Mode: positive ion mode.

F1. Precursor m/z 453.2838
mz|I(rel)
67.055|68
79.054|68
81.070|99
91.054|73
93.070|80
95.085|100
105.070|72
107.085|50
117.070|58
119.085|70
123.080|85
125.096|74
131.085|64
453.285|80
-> Composition C25H41O7+; not identified further. Estimated probability 0.98. RT 3.6 min.
Assigned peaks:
  453.285 = C25H41O7+ (precursor)
  131.085 = C10H11+
  125.096 = C8H13O+
  123.080 = C8H11O+
  119.085 = C9H11+
  117.070 = C9H9+
  107.085 = C8H11+
  105.070 = C8H9+
  95.085 = C7H11+
  93.070 = C7H9+
  91.054 = C7H7+
  81.070 = C6H9+
  79.054 = C6H7+
  67.055 = C5H7+

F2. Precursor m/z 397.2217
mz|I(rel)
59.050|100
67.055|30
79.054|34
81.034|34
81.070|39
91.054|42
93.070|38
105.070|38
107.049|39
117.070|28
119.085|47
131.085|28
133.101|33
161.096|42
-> C21H33O7+; most likely C21H32O7 as [M+H]+. No structure assigned. Estimated probability 0.82. RT 3.5 min.
Assigned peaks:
  161.096 = C11H13O+
  133.101 = C10H13+
  131.085 = C10H11+
  119.085 = C9H11+
  117.070 = C9H9+
  107.049 = C7H7O+
  105.070 = C8H9+
  93.070 = C7H9+
  91.054 = C7H7+
  81.070 = C6H9+
  81.034 = C5H5O+
  79.054 = C6H7+
  67.055 = C5H7+
  59.050 = C3H7O+

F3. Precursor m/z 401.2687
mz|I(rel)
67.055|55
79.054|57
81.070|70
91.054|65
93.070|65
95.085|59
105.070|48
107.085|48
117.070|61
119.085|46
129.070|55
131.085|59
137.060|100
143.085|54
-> Composition C25H37O4+; not identified further. Estimated probability 1.00. RT 3.5 min.
Assigned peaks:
  143.085 = C11H11+
  137.060 = C8H9O2+
  131.085 = C10H11+
  129.070 = C10H9+
  119.085 = C9H11+
  117.070 = C9H9+
  107.085 = C8H11+
  105.070 = C8H9+
  95.085 = C7H11+
  93.070 = C7H9+
  91.054 = C7H7+
  81.070 = C6H9+
  79.054 = C6H7+
  67.055 = C5H7+

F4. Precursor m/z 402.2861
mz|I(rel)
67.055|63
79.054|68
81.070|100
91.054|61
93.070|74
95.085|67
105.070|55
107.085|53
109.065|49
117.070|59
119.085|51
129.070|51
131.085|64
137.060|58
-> C21H40NO6+; most likely C21H36O6 as [M+NH4]+. No structure assigned. Estimated probability 0.94. RT 3.5 min.
Assigned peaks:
  137.060 = C8H9O2+
  131.085 = C10H11+
  129.070 = C10H9+
  119.085 = C9H11+
  117.070 = C9H9+
  109.065 = C7H9O+
  107.085 = C8H11+
  105.070 = C8H9+
  95.085 = C7H11+
  93.070 = C7H9+
  91.054 = C7H7+
  81.070 = C6H9+
  79.054 = C6H7+
  67.055 = C5H7+

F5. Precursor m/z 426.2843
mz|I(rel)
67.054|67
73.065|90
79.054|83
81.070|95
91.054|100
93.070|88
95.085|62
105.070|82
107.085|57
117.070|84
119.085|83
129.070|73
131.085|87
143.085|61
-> Composition C23H40NO6+; not identified further. Estimated probability 1.00. RT 3.5 min.
Assigned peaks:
  143.085 = C11H11+
  131.085 = C10H11+
  129.070 = C10H9+
  119.085 = C9H11+
  117.070 = C9H9+
  107.085 = C8H11+
  105.070 = C8H9+
  95.085 = C7H11+
  93.070 = C7H9+
  91.054 = C7H7+
  81.070 = C6H9+
  79.054 = C6H7+
  73.065 = C4H9O+
  67.054 = C5H7+

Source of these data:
Source given for the study: environmental samples
Acquired on: Q Exactive
Preparation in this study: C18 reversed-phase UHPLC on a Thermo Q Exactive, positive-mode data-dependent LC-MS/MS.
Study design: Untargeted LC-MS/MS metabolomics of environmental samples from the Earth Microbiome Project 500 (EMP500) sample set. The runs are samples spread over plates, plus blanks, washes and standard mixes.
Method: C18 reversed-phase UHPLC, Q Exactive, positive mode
Project: EMP 500 Metabolomics
